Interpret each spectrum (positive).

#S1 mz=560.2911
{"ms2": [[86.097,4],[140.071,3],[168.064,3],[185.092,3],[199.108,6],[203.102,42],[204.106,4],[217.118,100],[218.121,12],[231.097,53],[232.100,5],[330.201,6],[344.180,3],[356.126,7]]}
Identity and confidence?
C24H42N5O10+; most likely C24H41N5O10 as [M+H]+. No structure assigned. Class: Polypeptides. Retention time: 135 s.
Assigned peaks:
  86.097 C5H12N+
  199.108 C9H15N2O3+
  203.102 C8H15N2O4+
  217.118 C9H17N2O4+
  231.097 C9H15N2O5+
  356.126 C11H22N3O10+
Chance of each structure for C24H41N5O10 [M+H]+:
  12% CCC(C)C(NC(=O)C(CCC(=O)O)NC(=O)C(N)C(C)O)C(=O)N1CCCC1C(=O)NC(C(=O)O)C(C)O (in silico)
  7% CC(C)CC(NC(=O)C(CCC(=O)O)NC(=O)C(N)C(C)O)C(=O)N1CCCC1C(=O)NC(C(=O)O)C(C)O (in silico)
  81% something else

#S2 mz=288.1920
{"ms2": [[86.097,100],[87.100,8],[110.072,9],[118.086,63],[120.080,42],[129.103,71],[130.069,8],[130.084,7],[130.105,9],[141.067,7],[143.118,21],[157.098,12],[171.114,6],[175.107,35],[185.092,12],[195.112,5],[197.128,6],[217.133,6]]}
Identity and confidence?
C13H26N3O4+; most likely C13H25N3O4 as [M+H]+. No structure assigned. Class: Polypeptides. Retention time: 137 s.
Assigned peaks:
  86.097 C5H12N+
  110.072 C5H8N3+
  118.086 C5H12NO2+
  120.080 C8H10N+
  129.103 C6H13N2O+
  141.067 C6H9N2O2+
  143.118 C7H15N2O+
  157.098 C7H13N2O2+
  171.114 C8H15N2O2+
  175.107 C7H15N2O3+
  185.092 C8H13N2O3+
  195.112 C10H15N2O2+
  197.128 C10H17N2O2+
  217.133 C13H17N2O+
Chance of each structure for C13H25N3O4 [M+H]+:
  13% Ile-Gly-Val, CCC(C)C(N)C(=O)NCC(=O)NC(C(=O)O)C(C)C
  11% Leu-Gly-Val, CC(C)CC(N)C(=O)NCC(=O)NC(C(=O)O)C(C)C
  76% something else

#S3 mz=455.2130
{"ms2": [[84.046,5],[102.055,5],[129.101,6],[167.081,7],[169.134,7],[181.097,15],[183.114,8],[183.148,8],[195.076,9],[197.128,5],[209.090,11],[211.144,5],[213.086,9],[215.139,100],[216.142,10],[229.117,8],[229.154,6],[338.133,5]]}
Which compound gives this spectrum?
C20H31N4O8+; most likely C20H30N4O8 as [M+H]+. No structure assigned. Retention time: 137 s.
Assigned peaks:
  84.046 C4H6NO+
  102.055 C4H8NO2+
  129.101 C6H13N2O+
  167.081 C8H11N2O2+
  169.134 C9H17N2O+
  181.097 C9H13N2O2+
  183.114 C9H15N2O2+
  183.148 C10H19N2O+
  195.076 C9H11N2O3+
  197.128 C10H17N2O2+
  211.144 C11H19N2O2+
  213.086 C9H13N2O4+
  215.139 C10H19N2O3+
  229.154 C11H21N2O3+
  338.133 C15H20N3O6+
Chance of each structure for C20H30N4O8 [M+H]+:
  16% CC(C)C(NC(=O)C1CCCN1C(=O)C(CCC(=O)O)NC(=O)C1CCC(=O)N1)C(=O)O (in silico)
  84% something else

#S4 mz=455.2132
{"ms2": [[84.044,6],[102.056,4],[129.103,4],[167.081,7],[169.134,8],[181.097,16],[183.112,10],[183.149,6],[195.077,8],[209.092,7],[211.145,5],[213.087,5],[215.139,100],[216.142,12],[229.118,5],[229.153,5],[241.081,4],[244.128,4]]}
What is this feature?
C20H31N4O8+; most likely C20H30N4O8 as [M+H]+. No structure assigned. Retention time: 138 s.
Assigned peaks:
  84.044 C4H6NO+
  129.103 C6H13N2O+
  167.081 C8H11N2O2+
  169.134 C9H17N2O+
  181.097 C9H13N2O2+
  183.112 C9H15N2O2+
  183.149 C10H19N2O+
  195.077 C9H11N2O3+
  209.092 C10H13N2O3+
  211.145 C11H19N2O2+
  213.087 C9H13N2O4+
  215.139 C10H19N2O3+
  229.118 C10H17N2O4+
  229.153 C11H21N2O3+
  241.081 C10H13N2O5+
Chance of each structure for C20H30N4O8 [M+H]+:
  16% CC(C)C(NC(=O)C1CCCN1C(=O)C(CCC(=O)O)NC(=O)C1CCC(=O)N1)C(=O)O (in silico)
  84% something else

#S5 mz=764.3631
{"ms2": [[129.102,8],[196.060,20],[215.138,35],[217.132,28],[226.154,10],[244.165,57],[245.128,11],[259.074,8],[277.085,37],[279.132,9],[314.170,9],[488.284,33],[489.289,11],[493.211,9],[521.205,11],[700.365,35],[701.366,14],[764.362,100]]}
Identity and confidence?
C35H54N7O10S+; most likely C35H53N7O10S as [M+H]+. No structure assigned. Retention time: 141 s.
Assigned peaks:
  129.102 C6H13N2O+
  215.138 C10H19N2O3+
  226.154 C11H20N3O2+
  244.165 C11H22N3O3+
  245.128 C14H17N2O2+
  764.362 C35H54N7O10S+ (precursor)

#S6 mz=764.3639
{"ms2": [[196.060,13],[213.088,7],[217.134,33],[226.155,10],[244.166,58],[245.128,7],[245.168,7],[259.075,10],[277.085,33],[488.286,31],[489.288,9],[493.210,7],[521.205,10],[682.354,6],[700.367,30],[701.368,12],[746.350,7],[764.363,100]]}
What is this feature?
C35H54N7O10S+; most likely C35H53N7O10S as [M+H]+. No structure assigned. Retention time: 147 s.
Assigned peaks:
  217.134 C13H17N2O+
  226.155 C11H20N3O2+
  244.166 C11H22N3O3+
  746.350 C35H52N7O9S+
  764.363 C35H54N7O10S+ (precursor)

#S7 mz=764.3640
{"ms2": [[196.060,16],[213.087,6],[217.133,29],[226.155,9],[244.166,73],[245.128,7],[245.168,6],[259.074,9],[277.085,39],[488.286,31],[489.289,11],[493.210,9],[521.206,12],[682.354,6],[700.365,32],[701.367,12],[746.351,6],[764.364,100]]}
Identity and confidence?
C35H54N7O10S+; most likely C35H53N7O10S as [M+H]+. No structure assigned. Retention time: 148 s.
Assigned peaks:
  217.133 C13H17N2O+
  226.155 C11H20N3O2+
  244.166 C11H22N3O3+
  245.128 C14H17N2O2+
  746.351 C35H52N7O9S+
  764.364 C35H54N7O10S+ (precursor)

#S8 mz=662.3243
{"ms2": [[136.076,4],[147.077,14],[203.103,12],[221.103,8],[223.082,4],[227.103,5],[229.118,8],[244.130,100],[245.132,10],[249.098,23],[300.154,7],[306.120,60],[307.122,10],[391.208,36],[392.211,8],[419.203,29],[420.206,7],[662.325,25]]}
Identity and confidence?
C29H44N9O9+; most likely C29H43N9O9 as [M+H]+. No structure assigned. Class: Polypeptides. Retention time: 149 s.
Assigned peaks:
  136.076 C8H10NO+
  147.077 C5H11N2O3+
  662.325 C29H44N9O9+ (precursor)
Chance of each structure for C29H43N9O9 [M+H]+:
  12% CC(C)CC(NC(=O)CNC(=O)C(Cc1cnc[nH]1)NC(=O)C1CCC(=O)N1)C(=O)N1CCCC1C(=O)NC(CCC(N)=O)C(=O)O (in silico)
  9% CCC(C)C(NC(=O)CNC(=O)C(Cc1cnc[nH]1)NC(=O)C1CCC(=O)N1)C(=O)N1CCCC1C(=O)NC(CCC(N)=O)C(=O)O (in silico)
  79% something else

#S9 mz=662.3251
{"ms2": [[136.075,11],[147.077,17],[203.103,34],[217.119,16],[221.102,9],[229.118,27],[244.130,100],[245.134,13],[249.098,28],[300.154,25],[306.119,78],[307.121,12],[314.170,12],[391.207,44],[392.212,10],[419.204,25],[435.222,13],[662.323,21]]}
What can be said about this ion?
C29H44N9O9+; most likely C29H43N9O9 as [M+H]+. No structure assigned. Class: Polypeptides. Retention time: 151 s.
Assigned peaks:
  136.075 C8H10NO+
  147.077 C5H11N2O3+
  662.323 C29H44N9O9+ (precursor)
Chance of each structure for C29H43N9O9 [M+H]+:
  12% CC(C)CC(NC(=O)CNC(=O)C(Cc1cnc[nH]1)NC(=O)C1CCC(=O)N1)C(=O)N1CCCC1C(=O)NC(CCC(N)=O)C(=O)O (in silico)
  9% CCC(C)C(NC(=O)CNC(=O)C(Cc1cnc[nH]1)NC(=O)C1CCC(=O)N1)C(=O)N1CCCC1C(=O)NC(CCC(N)=O)C(=O)O (in silico)
  79% something else

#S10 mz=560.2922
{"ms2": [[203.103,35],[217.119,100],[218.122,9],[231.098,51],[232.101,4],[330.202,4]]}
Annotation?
C24H42N5O10+; most likely C24H41N5O10 as [M+H]+. No structure assigned. Class: Polypeptides. Retention time: 154 s.
Assigned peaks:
  203.103 C8H15N2O4+
  217.119 C9H17N2O4+
  231.098 C9H15N2O5+
Chance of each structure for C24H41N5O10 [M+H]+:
  12% CCC(C)C(NC(=O)C(CCC(=O)O)NC(=O)C(N)C(C)O)C(=O)N1CCCC1C(=O)NC(C(=O)O)C(C)O (in silico)
  7% CC(C)CC(NC(=O)C(CCC(=O)O)NC(=O)C(N)C(C)O)C(=O)N1CCCC1C(=O)NC(C(=O)O)C(C)O (in silico)
  81% something else

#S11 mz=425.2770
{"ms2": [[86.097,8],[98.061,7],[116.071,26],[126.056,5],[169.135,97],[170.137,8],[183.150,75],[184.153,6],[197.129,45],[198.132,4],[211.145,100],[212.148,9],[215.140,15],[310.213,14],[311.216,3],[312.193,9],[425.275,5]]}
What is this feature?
C21H37N4O5+; most likely C21H36N4O5 as [M+H]+. No structure assigned. Retention time: 188 s.
Assigned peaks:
  86.097 C5H12N+
  98.061 C5H8NO+
  116.071 C5H10NO2+
  126.056 C6H8NO2+
  169.135 C9H17N2O+
  183.150 C10H19N2O+
  197.129 C10H17N2O2+
  211.145 C11H19N2O2+
  215.140 C10H19N2O3+
  310.213 C16H28N3O3+
  425.275 C21H37N4O5+ (precursor)
Chance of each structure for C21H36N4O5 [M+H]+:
  14% CC(C)CC(N)C(=O)N1CCCC1C(=O)NC(C(=O)N1CCCC1C(=O)O)C(C)C (in silico)
  4% CCC(C)C(N)C(=O)N1CCCC1C(=O)NC(C(=O)N1CCCC1C(=O)O)C(C)C (in silico)
  82% something else

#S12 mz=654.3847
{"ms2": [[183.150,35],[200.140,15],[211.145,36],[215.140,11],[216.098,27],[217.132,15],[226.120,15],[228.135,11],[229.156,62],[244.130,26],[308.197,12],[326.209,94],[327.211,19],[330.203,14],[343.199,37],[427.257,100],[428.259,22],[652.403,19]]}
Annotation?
C30H52N7O9+; most likely C30H51N7O9 as [M+H]+. No structure assigned. Class: Polypeptides. Retention time: 204 s.
Assigned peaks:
  183.150 C10H19N2O+
  200.140 C9H18N3O2+
  211.145 C11H19N2O2+
  215.140 C10H19N2O3+
  226.120 C10H16N3O3+
  228.135 C10H18N3O3+
  229.156 C11H21N2O3+
  308.197 C16H26N3O3+
Chance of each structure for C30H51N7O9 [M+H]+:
  18% CCC(C)C(NC(=O)C(N)CC(N)=O)C(=O)N1CCCC1C(=O)N1CCCC1C(=O)NC(CC(C)C)C(=O)NC(C(=O)O)C(C)O
  7% CC(C)CC(NC(=O)C1CCCN1C(=O)C1CCCN1C(=O)C(CC(C)C)NC(=O)C(N)CC(N)=O)C(=O)NC(C(=O)O)C(C)O
  3% CC(C)CC(N)C(=O)NC(CC(N)=O)C(=O)N1CCCC1C(=O)N1CCCC1C(=O)NC(CC(C)C)C(=O)NC(C(=O)O)C(C)O (in silico)
  72% something else

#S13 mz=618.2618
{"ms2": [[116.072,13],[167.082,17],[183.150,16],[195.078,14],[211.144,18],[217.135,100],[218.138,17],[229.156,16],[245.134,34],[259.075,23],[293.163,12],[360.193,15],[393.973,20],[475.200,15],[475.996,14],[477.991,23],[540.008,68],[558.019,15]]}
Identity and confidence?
C29H40N5O8S+; most likely C29H39N5O8S as [M+H]+. No structure assigned. Class: Polypeptides. Retention time: 204 s.
Assigned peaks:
  116.072 C5H10NO2+
  167.082 C8H11N2O2+
  183.150 C10H19N2O+
  211.144 C11H19N2O2+
Chance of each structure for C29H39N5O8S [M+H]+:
  20% CS(=O)CCC(NC(=O)C1CCC(=O)N1)C(=O)N1CCCC1C(=O)NC(Cc1ccccc1)C(=O)N1CCCC1C(=O)O (in silico)
  80% something else

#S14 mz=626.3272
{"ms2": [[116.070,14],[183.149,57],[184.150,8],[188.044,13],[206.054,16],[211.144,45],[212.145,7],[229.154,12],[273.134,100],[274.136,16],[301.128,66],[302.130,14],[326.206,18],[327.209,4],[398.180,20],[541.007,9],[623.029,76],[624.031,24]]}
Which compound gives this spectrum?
C31H44N7O7+; most likely C31H43N7O7 as [M+H]+. No structure assigned. Retention time: 282 s.
Assigned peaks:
  183.149 C10H19N2O+
  188.044 C9H6N3O2+
  211.144 C11H19N2O2+
  229.154 C11H21N2O3+

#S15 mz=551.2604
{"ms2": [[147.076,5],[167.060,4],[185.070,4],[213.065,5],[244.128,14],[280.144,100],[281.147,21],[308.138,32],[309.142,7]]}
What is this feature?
C28H35N6O6+; most likely C28H34N6O6 as [M+H]+. No structure assigned. Class: Carboxylic acids and derivatives. Retention time: 307 s.
Assigned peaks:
  147.076 C5H11N2O3+
  213.065 C12H9N2O2+

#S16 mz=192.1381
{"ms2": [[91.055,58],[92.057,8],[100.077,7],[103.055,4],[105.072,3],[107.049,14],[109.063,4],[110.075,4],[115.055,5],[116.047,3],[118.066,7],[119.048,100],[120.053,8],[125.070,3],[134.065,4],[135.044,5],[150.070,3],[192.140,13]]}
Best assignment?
The ion is C12H18NO+. Class: Benzene and substituted derivatives. Retention time: 318 s.
Assigned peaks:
  91.055 C7H7+
  100.077 C5H10NO+
  107.049 C7H7O+
  115.055 C9H7+
  118.066 C8H8N+
  119.048 C8H7O+
  192.140 C12H18NO+ (precursor)

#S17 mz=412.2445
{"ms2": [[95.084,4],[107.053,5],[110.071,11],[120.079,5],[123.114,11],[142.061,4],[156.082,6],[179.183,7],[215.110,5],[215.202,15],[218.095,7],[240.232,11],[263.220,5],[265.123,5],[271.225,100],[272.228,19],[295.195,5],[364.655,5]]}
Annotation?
lysophosphatidylethanolamine; LPE 13:0; C18H38NO7P; [M+H]+. Retention time: 325 s.
Assigned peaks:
  120.079 C8H10N+
  142.061 C3H13NO3P+
  156.082 C11H10N+
  215.202 C13H27O2+
  240.232 C15H30NO+
  263.220 C14H31O4+
  265.123 C11H22O5P+
  271.225 C16H31O3+

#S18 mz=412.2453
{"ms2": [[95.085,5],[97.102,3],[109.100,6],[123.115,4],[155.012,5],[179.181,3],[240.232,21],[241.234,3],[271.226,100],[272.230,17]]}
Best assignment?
lysophosphatidylethanolamine; LPE 13:0; C18H38NO7P; [M+H]+. Branching and the place of the chain on the backbone are not determined. Retention time: 331 s.
Assigned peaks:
  95.085 C7H11+
  109.100 C8H13+
  240.232 C15H30NO+
  271.226 C16H31O3+

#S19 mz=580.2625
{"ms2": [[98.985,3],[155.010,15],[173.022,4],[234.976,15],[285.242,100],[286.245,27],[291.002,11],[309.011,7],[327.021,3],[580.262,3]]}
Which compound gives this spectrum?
The ion is C22H48NO12P2+. Class: Glycerophospholipids. Retention time: 332 s.
Assigned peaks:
  155.010 C3H8O5P+
  234.976 C3H9O8P2+
  285.242 C17H33O3+
  580.262 C22H48NO12P2+ (precursor)

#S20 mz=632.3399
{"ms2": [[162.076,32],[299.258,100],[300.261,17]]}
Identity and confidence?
The ion is C27H55NO13P+. Retention time: 350 s.
Assigned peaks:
  162.076 C6H12NO4+
  299.258 C18H35O3+

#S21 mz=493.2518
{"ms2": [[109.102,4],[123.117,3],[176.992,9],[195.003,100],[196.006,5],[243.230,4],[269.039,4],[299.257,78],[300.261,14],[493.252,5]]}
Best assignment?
Lipid LPG 15:0 (C21H43O9P, [M+Na]+); chains and positions are not fixed. Retention time: 363 s.
Assigned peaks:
  109.102 C8H13+
  176.992 C3H7NaO5P+
  195.003 C3H9NaO6P+
  299.257 C18H35O3+
  493.252 C21H43NaO9P+ (precursor)

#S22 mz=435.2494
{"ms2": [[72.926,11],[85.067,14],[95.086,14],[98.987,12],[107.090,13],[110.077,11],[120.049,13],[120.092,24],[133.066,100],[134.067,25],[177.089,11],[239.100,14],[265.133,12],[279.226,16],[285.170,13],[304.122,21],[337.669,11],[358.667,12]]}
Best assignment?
Unassigned. Retention time: 374 s.

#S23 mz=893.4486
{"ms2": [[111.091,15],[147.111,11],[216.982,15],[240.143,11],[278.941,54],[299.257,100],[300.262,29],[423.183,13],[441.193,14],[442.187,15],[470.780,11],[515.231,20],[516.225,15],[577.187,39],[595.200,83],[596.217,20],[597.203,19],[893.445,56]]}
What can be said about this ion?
No confident match or formula. Retention time: 410 s.

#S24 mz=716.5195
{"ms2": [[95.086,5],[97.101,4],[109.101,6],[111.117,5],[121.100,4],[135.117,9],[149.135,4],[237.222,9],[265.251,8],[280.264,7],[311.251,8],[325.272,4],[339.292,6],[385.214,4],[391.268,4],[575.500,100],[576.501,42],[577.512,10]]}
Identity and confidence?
[M+H]+ of PE 34:2, C39H74NO8P (rule-based lipid annotation). Retention time: 483 s.
Assigned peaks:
  95.086 C7H11+
  109.101 C8H13+
  111.117 C8H15+
  135.117 C10H15+
  237.222 C16H29O+
  265.251 C18H33O+
  280.264 C18H34NO+
  339.292 C21H39O3+
  575.500 C37H67O4+

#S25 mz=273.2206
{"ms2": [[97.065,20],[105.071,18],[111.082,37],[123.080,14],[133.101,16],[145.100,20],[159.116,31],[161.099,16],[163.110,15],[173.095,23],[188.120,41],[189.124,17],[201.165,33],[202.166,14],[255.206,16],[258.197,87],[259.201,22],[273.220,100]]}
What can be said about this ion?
The ion is C19H29O+. Retention time: 492 s.
Assigned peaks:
  97.065 C6H9O+
  105.071 C8H9+
  111.082 C7H11O+
  123.080 C8H11O+
  133.101 C10H13+
  145.100 C11H13+
  159.116 C12H15+
  163.110 C11H15O+
  173.095 C12H13O+
  201.165 C15H21+
  273.220 C19H29O+ (precursor)

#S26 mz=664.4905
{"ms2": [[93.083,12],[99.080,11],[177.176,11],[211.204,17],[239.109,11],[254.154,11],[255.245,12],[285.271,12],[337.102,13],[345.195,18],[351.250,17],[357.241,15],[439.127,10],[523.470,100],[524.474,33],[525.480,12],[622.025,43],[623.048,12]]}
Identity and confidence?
Level 3: PE 30:0 | C35H70NO8P | [M+H]+. Retention time: 504 s.
Assigned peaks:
  99.080 C6H11O+
  211.204 C14H27O+
  239.109 C16H15O2+
  351.250 C21H35O4+
  523.470 C33H63O4+

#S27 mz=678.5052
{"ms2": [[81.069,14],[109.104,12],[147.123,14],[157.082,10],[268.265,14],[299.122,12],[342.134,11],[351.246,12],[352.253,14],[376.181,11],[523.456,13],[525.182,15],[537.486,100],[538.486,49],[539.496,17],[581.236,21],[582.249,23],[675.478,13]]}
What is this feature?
[M+H]+ of PE 31:0, C36H72NO8P (rule-based lipid annotation). Retention time: 504 s.
Assigned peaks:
  81.069 C6H9+
  268.265 C17H34NO+
  537.486 C34H65O4+

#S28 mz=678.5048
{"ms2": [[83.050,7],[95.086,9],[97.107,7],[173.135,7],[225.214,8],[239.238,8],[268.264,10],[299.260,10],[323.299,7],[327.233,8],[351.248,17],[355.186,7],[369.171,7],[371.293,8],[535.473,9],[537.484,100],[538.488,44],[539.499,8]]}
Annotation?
[M+H]+ of PE 31:0, C36H72NO8P (rule-based lipid annotation). Retention time: 514 s.
Assigned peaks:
  83.050 C5H7O+
  95.086 C7H11+
  239.238 C16H31O+
  268.264 C17H34NO+
  299.260 C18H35O3+
  371.293 C25H39O2+
  535.473 C34H63O4+
  537.484 C34H65O4+

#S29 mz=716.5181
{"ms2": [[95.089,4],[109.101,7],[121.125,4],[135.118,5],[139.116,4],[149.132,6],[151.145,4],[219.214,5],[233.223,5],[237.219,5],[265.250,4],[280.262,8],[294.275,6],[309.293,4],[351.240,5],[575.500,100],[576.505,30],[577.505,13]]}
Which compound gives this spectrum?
[M+H]+ of PE 34:2, C39H74NO8P (rule-based lipid annotation). Retention time: 515 s.
Assigned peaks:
  109.101 C8H13+
  135.118 C10H15+
  149.132 C11H17+
  265.250 C18H33O+
  280.262 C18H34NO+

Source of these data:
Source given for the study: environmental samples
Mass spectrometer: maXis
Preparation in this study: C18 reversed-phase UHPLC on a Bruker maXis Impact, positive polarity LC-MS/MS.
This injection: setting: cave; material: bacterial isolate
Title: Cave Bacteria Metabolic Profiling
Keywords: Cave Bacteria
